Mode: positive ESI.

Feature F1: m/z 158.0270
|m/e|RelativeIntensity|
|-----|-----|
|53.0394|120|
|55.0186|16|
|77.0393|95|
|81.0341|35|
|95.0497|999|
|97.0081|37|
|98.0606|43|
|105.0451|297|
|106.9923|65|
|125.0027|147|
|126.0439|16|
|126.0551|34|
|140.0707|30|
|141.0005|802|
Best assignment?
Neutral formula C6H7NO2S ([M+H]+); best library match Benzenesulfonamide, SMILES N=S(=O)(O)c1ccccc1. A positional isomer or stereoisomer could give the same spectrum. Observed at 2.0 min.
Fragment ions: m/z 141.0005 C6H5O2S+ (NH3 lost) | m/z 95.0497 C6H7O+ (HNOS lost) | m/z 81.0341 C5H5O+ (CH3NOS lost) | m/z 77.0393 C6H5+ phenyl | m/z 55.0186 C3H3O+ | m/z 53.0394 C4H5+

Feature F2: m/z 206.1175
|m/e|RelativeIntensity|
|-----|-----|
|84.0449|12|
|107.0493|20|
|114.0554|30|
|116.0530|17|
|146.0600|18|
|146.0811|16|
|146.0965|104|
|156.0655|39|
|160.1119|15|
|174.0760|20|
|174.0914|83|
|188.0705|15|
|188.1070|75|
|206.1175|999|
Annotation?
The ion is C12H16NO2+. (p = 0.99). Observed at 1.9 min.
Fragment ions: m/z 206.1175 C12H16NO2+ precursor | m/z 188.1070 C12H14NO+ (H2O lost) | m/z 174.0914 C11H12NO+ (CH4O lost) | m/z 160.1119 C11H14N+ (CH2O2 lost) | m/z 146.0965 C10H12N+ (C2H4O2 lost) | m/z 146.0600 C9H8NO+ (C3H8O lost) | m/z 114.0554 C5H8NO2+ (C7H8 lost) | m/z 107.0493 C7H7O+ (C5H9NO lost) | m/z 84.0449 C4H6NO+

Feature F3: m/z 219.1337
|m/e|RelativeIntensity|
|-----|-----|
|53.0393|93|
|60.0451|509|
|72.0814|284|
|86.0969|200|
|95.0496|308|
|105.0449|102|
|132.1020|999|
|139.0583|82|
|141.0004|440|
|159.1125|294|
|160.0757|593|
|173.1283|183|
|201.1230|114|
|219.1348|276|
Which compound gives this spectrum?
C9H19N2O4+; most likely C9H18N2O4 as [M+H]+. No structure assigned. (p = 1.00). Observed at 1.2 min.
Fragment ions: m/z 219.1348 C9H19N2O4+ precursor | m/z 201.1230 C9H17N2O3+ (H2O lost) | m/z 173.1283 C8H17N2O2+ (CH2O2 lost) | m/z 159.1125 C7H15N2O2+ (C2H4O2 lost) | m/z 132.1020 C6H14NO2+ (C3H5NO2 lost) | m/z 105.0449 C6H5N2+ | m/z 95.0496 C6H7O+ | m/z 86.0969 C5H12N+ | m/z 72.0814 C4H10N+ | m/z 60.0451 C2H6NO+ | m/z 53.0393 C4H5+

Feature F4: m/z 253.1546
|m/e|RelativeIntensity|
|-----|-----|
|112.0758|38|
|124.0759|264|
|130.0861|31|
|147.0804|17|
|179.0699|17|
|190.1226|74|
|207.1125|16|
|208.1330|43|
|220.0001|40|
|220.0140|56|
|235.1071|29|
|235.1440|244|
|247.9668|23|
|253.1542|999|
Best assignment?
The ion is C13H21N2O3+. (p = 0.94). Observed at 1.6 min.
Fragment ions: m/z 253.1542 C13H21N2O3+ precursor | m/z 235.1440 C13H19N2O2+ (H2O lost) | m/z 208.1330 C12H18NO2+ (CH3NO lost) | m/z 207.1125 C11H15N2O2+ (C2H6O lost) | m/z 190.1226 C12H16NO+ (CH5NO2 lost) | m/z 179.0699 C10H11O3+ (C3H10N2 lost) | m/z 147.0804 C10H11O+ | m/z 130.0861 C6H12NO2+ | m/z 124.0759 C7H10NO+ | m/z 112.0758 C6H10NO+

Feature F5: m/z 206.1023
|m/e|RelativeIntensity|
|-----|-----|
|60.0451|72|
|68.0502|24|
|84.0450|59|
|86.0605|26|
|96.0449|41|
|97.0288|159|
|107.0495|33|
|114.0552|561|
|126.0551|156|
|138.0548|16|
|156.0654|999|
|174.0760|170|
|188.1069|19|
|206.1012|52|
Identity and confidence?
C8H16NO5+; most likely C8H15NO5 as [M+H]+. No structure assigned. (p = 0.98). Observed at 1.6 min.
Fragment ions: m/z 206.1012 C8H16NO5+ precursor | m/z 174.0760 C7H12NO4+ (CH4O lost) | m/z 156.0654 C7H10NO3+ (CH6O2 lost) | m/z 126.0551 C6H8NO2+ (C2H8O3 lost) | m/z 114.0552 C5H8NO2+ (C3H8O3 lost) | m/z 97.0288 C5H5O2+ | m/z 96.0449 C5H6NO+ | m/z 84.0450 C4H6NO+ | m/z 60.0451 C2H6NO+
Candidates for C8H15NO5 [M+H]+, with the chance of each: COC1OC(CO)C(O)C1NC(C)=O (0.18) | N-(4,5-dihydroxy-6-methoxyoxan-3-yl)acetamide, COC1OCC(NC(C)=O)C(O)C1O (0.08) | something else (0.74)

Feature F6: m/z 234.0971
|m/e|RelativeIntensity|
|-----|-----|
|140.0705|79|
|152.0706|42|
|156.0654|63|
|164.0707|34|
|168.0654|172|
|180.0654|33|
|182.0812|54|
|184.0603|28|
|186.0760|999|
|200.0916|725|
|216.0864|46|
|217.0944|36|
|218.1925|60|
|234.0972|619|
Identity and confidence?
C9H16NO6+; most likely C9H15NO6 as [M+H]+. No structure assigned. (p = 0.75). Observed at 1.4 min.
Fragment ions: m/z 234.0972 C9H16NO6+ precursor | m/z 216.0864 C9H14NO5+ (H2O lost) | m/z 186.0760 C8H12NO4+ (CH4O2 lost) | m/z 168.0654 C8H10NO3+ (CH6O3 lost) | m/z 156.0654 C7H10NO3+ (C2H6O3 lost) | m/z 152.0706 C8H10NO2+ (CH6O4 lost) | m/z 140.0705 C7H10NO2+ (C2H6O4 lost)

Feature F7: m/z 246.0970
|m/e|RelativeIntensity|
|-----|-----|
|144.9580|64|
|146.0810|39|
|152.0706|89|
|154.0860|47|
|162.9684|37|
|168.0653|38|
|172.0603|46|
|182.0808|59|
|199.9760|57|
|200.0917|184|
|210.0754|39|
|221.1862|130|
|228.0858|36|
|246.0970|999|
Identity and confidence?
The ion is C10H16NO6+. (p = 0.99). Observed at 1.5 min.
Fragment ions: m/z 246.0970 C10H16NO6+ precursor | m/z 200.0917 C9H14NO4+ (CH2O2 lost) | m/z 182.0808 C9H12NO3+ (CH2O2 + H2O lost) | m/z 172.0603 C7H10NO4+ (C3H6O2 lost) | m/z 168.0653 C8H10NO3+ (C2H6O3 lost) | m/z 154.0860 C8H12NO2+ (C2H4O4 lost) | m/z 152.0706 C8H10NO2+ (C2H6O4 lost) | m/z 146.0810 C6H12NO3+

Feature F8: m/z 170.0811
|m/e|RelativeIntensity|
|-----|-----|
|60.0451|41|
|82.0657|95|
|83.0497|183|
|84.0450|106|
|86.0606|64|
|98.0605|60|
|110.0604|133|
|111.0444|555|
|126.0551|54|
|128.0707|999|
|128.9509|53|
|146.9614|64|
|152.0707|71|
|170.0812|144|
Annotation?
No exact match. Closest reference: 2-Acetamidophenol, CC(=O)Nc1ccccc1O ([M+H]+ 152.0706), shifted by +18.0106 (+H2O). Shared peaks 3, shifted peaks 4. Ion formula C8H12NO3+. Suggests water added: a hydrated form, or a less dehydrated ion of the same compound. The scaffold is a hypothesis. Observed at 1.9 min.
Fragment ions: m/z 170.0812 C8H12NO3+ precursor | m/z 152.0707 C8H10NO2+ (H2O lost) | m/z 128.0707 C6H10NO2+ (C2H2O lost) | m/z 111.0444 C6H7O2+ (C2H5NO lost) | m/z 110.0604 C6H8NO+ (C2H4O2 lost) | m/z 98.0605 C5H8NO+ (C3H4O2 lost) | m/z 83.0497 C5H7O+ (C3H5NO2 lost) | m/z 82.0657 C5H8N+ (C3H4O3 lost)

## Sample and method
Source given for the study: environmental samples
Sample metadata: method: laboratory 8; material: algae extract 5% in marine DOM; extract: PPL solid-phase extraction
Project: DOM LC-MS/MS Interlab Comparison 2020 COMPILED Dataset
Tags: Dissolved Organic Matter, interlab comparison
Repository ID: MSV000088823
